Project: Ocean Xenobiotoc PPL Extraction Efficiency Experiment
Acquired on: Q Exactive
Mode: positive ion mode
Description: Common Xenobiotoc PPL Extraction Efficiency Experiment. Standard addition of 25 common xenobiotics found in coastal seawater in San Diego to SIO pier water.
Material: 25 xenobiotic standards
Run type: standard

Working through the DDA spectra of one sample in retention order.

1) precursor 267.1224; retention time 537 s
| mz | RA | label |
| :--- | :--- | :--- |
| 81.034 | 7 | C5H5O+ |
| 83.050 | 14 | C5H7O+ |
| 85.029 | 15 | C4H5O2+ |
| 91.055 | 6 | C7H7+ |
| 93.070 | 40 | C7H9+ |
| 105.070 | 10 | C8H9+ |
| 111.044 | 12 | C6H7O2+ |
| 121.065 | 100 | C8H9O+ |
| 129.055 | 10 | C6H9O3+ |
| 147.065 | 11 | C6H11O4+ |
-> The ion is C14H19O5+. Estimated probability 1.00.

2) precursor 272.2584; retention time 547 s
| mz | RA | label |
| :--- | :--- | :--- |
| 86.061 | 8 | C4H8NO+ |
| 100.076 | 17 | C5H10NO+ |
| 254.248 | 100 | C16H32NO+ (H2O lost) |
| 272.258 | 36 | C16H34NO2+ precursor |
-> Likely formula C16H33NO2 ([M+H]+, ion C16H34NO2+). Estimated probability 0.81.
Structure candidates for C16H33NO2 [M+H]+, most likely first: CCCCCCCCCCCCN1CCOC(O)C1 (in silico) (0.11); not listed (0.89)

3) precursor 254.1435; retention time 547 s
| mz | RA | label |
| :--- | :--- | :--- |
| 156.012 | 7 |  |
| 198.081 | 100 | C7H12N5S+ (*Nc1nc(NC2CC2)nc(SC)n1) |
| 254.143 | 56 | C11H20N5S+ precursor |
-> Irgarol, C11H19N5S, [M+H]+, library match (level 2). SMILES CSc1nc(NC2CC2)nc(NC(C)(C)C)n1. Class: Triazines.

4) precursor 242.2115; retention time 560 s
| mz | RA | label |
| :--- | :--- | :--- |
| 81.071 | 20 | C6H9+ |
| 83.086 | 9 | C6H11+ |
| 93.070 | 12 | C7H9+ |
| 95.086 | 30 | C7H11+ |
| 109.102 | 15 | C8H13+ |
| 133.101 | 10 | C10H13+ |
| 175.148 | 14 | C13H19+ (CH9NO2 lost) |
| 210.185 | 33 | C13H24NO+ (CH4O lost) |
| 225.185 | 11 | C14H25O2+ (NH3 lost) |
| 242.211 | 100 | C14H28NO2+ precursor |
-> The ion is C14H28NO2+. Estimated probability 1.00.

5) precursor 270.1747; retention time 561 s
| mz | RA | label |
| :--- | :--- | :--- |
| 158.050 | 87 |  |
| 214.112 | 63 | C8H16N5S+ (C4H8 lost) |
| 270.175 | 100 | C12H24N5S+ precursor |
-> Likely formula C12H23N5S ([M+H]+, ion C12H24N5S+). Class: Triazines. Estimated probability 1.00.
Structure candidates for C12H23N5S [M+H]+, most likely first: CSc1nc(NC(C)(C)C)nc(NC(C)(C)C)n1 (0.48); not listed (0.52)

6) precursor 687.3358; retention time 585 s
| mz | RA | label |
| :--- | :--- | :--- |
| 204.063 | 100 | C9H11NNaO3+ |
| 271.069 | 45 |  |
| 355.163 | 69 |  |
-> The ion is C36H48N4NaO8+. Class: Benzene and substituted derivatives. Estimated probability 0.97.

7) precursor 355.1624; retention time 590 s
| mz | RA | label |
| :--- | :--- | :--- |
| 204.063 | 100 | C9H11NNaO3+ |
| 271.069 | 23 | C12H12N2NaO4+ (C6H12 lost) |
| 355.163 | 15 | C18H24N2NaO4+ precursor |
-> C18H24N2O4, seen as [M+Na]+; assigned to Isoxaben, CCC(C)(CC)c1cc(NC(=O)c2c(OC)cccc2OC)on1. Class: Benzene and substituted derivatives. Estimated probability 0.93.
Structure candidates for C18H24N2O4 [M+Na]+, most likely first: Isoxaben, CCC(C)(CC)c1cc(NC(=O)c2c(OC)cccc2OC)on1 (0.93); not listed (0.07)

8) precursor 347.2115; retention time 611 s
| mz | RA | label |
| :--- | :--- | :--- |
| 80.948 | 6 |  |
| 91.055 | 73 | C7H7+ |
| 105.034 | 28 | C7H5O+ |
| 134.060 | 6 | C8H8NO+ |
| 165.055 | 12 |  |
| 181.101 | 22 | C14H13+ |
| 302.154 | 100 | C21H20NO+ (C2H7N lost) |
-> Best ion formula, uncertain: C23H27N2O+. Estimated probability 0.76.
